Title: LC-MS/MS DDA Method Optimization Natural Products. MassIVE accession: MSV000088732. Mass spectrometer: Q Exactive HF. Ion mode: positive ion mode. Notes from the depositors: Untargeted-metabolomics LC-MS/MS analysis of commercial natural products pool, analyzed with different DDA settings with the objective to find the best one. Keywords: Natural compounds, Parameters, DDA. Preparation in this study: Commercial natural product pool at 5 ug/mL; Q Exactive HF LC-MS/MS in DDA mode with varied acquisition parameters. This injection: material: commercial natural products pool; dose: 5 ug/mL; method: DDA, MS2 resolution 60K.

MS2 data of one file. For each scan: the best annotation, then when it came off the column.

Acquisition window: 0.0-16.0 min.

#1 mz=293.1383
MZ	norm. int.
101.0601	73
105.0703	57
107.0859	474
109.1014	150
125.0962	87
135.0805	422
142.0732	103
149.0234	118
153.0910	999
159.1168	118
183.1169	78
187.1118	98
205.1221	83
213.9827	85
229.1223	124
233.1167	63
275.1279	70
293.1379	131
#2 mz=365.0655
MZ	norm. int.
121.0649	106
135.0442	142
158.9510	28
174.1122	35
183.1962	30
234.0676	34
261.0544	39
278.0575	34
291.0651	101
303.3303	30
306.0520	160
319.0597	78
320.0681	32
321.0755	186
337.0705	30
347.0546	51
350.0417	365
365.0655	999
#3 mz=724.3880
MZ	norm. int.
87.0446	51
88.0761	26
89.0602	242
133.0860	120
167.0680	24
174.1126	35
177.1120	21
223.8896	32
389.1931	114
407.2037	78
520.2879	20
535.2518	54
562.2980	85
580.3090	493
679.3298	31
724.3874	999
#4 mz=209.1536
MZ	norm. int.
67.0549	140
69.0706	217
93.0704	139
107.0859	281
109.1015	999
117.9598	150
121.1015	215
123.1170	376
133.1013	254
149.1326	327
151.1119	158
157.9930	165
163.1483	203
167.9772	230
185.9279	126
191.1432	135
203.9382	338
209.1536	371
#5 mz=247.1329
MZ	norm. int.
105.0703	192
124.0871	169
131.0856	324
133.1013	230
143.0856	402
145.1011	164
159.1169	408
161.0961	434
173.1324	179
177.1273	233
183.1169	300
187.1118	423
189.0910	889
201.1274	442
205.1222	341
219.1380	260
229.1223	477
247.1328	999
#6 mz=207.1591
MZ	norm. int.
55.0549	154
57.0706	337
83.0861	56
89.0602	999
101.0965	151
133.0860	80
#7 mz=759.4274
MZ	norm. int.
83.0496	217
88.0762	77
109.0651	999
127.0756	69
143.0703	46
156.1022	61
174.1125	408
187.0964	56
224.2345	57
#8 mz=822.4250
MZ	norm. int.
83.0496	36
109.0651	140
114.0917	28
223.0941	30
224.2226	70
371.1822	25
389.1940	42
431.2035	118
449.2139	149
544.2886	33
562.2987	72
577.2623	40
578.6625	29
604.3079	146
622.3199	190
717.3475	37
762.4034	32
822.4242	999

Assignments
1 (293.1383): C16H21O5+; most likely C16H20O5 as [M+H]+. No structure assigned. Estimated probability 0.88. Observed at 5.6 min.
Peaks: 101.0601 C5H9O2+; 105.0703 C8H9+; 107.0859 C8H11+; 109.1014 C8H13+; 125.0962 C8H13O+; 135.0805 C9H11O+; 149.0234 C8H5O3+; 153.0910 C9H13O2+; 159.1168 C12H15+; 183.1169 C14H15+; 187.1118 C13H15O+; 205.1221 C13H17O2+; 229.1223 C15H17O2+; 233.1167 C14H17O3+; 275.1279 C16H19O4+; 293.1379 C16H21O5+ precursor
2 (365.0655): Ion formula C20H13O7+; adduct and structure open. Observed at 4.9 min.
Peaks: 135.0442 C8H7O2+; 261.0544 C17H9O3+; 291.0651 C18H11O4+; 306.0520 C18H10O5+•; 319.0597 C19H11O5+; 321.0755 C19H13O5+; 337.0705 C19H13O6+; 347.0546 C20H11O6+; 350.0417 C19H10O7+•; 365.0655 C20H13O7+ precursor
3 (724.3880): C35H59NNaO13+; most likely C35H59NO13 as [M+Na]+. No structure assigned. Likely class: Organooxygen compounds. Observed at 4.5 min.
Ranked candidates for C35H59NO13 [M+Na]+: Turimycin, COC1C(O)CC(=O)OC(C)CC=CC=CC(O)C(C)CC(CC=O)C1OC1OC(C)C(OC2CC(C)(O)C(O)C(C)O2)C(N(C)C)C1O: 0.49; COC1C(O)CC(=O)OC(C)CC=CC=CC(O)C(C)CC(C(C)=O)C1OC1OC(C)C(OC2CC(C)(O)C(O)C(C)O2)C(N(C)C)C1O: 0.04; something else: 0.47
Peaks: 87.0446 C4H7O2+; 88.0761 C4H10NO+; 89.0602 C4H9O2+; 133.0860 C6H13O3+; 167.0680 C7H12NaO3+; 174.1126 C8H16NO3+; 177.1120 C8H17O4+; 389.1931 C20H30NaO6+; 407.2037 C20H32NaO7+; 520.2879 C26H43NNaO8+; 535.2518 C26H40NaO10+; 562.2980 C28H45NNaO9+; 580.3090 C28H47NNaO10+; 679.3298 C33H52NaO13+; 724.3874 C35H59NNaO13+ precursor
4 (209.1536): Ion formula C13H21O2+; adduct and structure open. Observed at 5.5 min.
Peaks: 67.0549 C5H7+; 69.0706 C5H9+; 93.0704 C7H9+; 107.0859 C8H11+; 109.1015 C8H13+; 121.1015 C9H13+; 123.1170 C9H15+; 133.1013 C10H13+; 149.1326 C11H17+; 151.1119 C10H15O+; 163.1483 C12H19+; 191.1432 C13H19O+; 209.1536 C13H21O2+ precursor
5 (247.1329): Ion formula C15H19O3+; adduct and structure open. Observed at 4.9 min.
Peaks: 105.0703 C8H9+; 131.0856 C10H11+; 133.1013 C10H13+; 143.0856 C11H11+; 145.1011 C11H13+; 159.1169 C12H15+; 161.0961 C11H13O+; 173.1324 C13H17+; 177.1273 C12H17O+; 183.1169 C14H15+; 187.1118 C13H15O+; 189.0910 C12H13O2+; 201.1274 C14H17O+; 205.1222 C13H17O2+; 219.1380 C14H19O2+; 229.1223 C15H17O2+; 247.1328 C15H19O3+ precursor
6 (207.1591): Triethylene glycol monobutyl ether, CCCCOCCOCCOCCO; C10H22O4, [M+H]+. No standard was run. Likely class: Organooxygen compounds. Observed at 4.4 min.
Ranked candidates for C10H22O4 [M+H]+: Triethylene glycol monobutyl ether, CCCCOCCOCCOCCO: 0.91; something else: 0.09
Peaks: 55.0549 C4H7+; 57.0706 C4H9+ from *CCCC; 83.0861 C6H11+; 89.0602 C4H9O2+ from *CCOCCO; 101.0965 C6H13O+ from *CCOCCCC; 133.0860 C6H13O3+ from *CCOCCOCCO
7 (759.4274): Ion formula C37H63N2O14+; adduct and structure open. Likely class: Organooxygen compounds. Observed at 5.1 min.
Peaks: 83.0496 C5H7O+; 88.0762 C4H10NO+; 109.0651 C7H9O+; 127.0756 C7H11O2+; 143.0703 C7H11O3+; 156.1022 C8H14NO2+; 174.1125 C8H16NO3+; 187.0964 C9H15O4+
8 (822.4250): C40H65NNaO15+; most likely C40H65NO15 as [M+Na]+. No structure assigned. Likely class: Carboxylic acids and derivatives. Estimated probability 0.96. Observed at 5.7 min.
Ranked candidates for C40H65NO15 [M+Na]+: Leucomycin A6, CCC(=O)OC1C(C)OC(OC2C(C)OC(OC3C(CC=O)CC(C)C(O)C=CC=CCC(C)OC(=O)CC(OC(C)=O)C3OC)C(O)C2N(C)C)CC1(C)O: 0.44; CCC(=O)OC1(C)CC(OC2C(C)OC(OC3C(CC=O)CC(C)C(O)C=CC=CCC(C)OC(=O)CC(OC(C)=O)C3OC)C(O)C2N(C)C)OC(C)C1O: 0.03; something else: 0.53
Peaks: 83.0496 C5H7O+; 109.0651 C7H9O+; 114.0917 C6H12NO+; 223.0941 C10H16NaO4+; 389.1940 C20H30NaO6+; 431.2035 C22H32NaO7+; 544.2886 C28H43NNaO8+; 562.2987 C28H45NNaO9+; 577.2623 C28H42NaO11+; 622.3199 C30H49NNaO11+; 762.4034 C38H61NNaO13+; 822.4242 C40H65NNaO15+ precursor
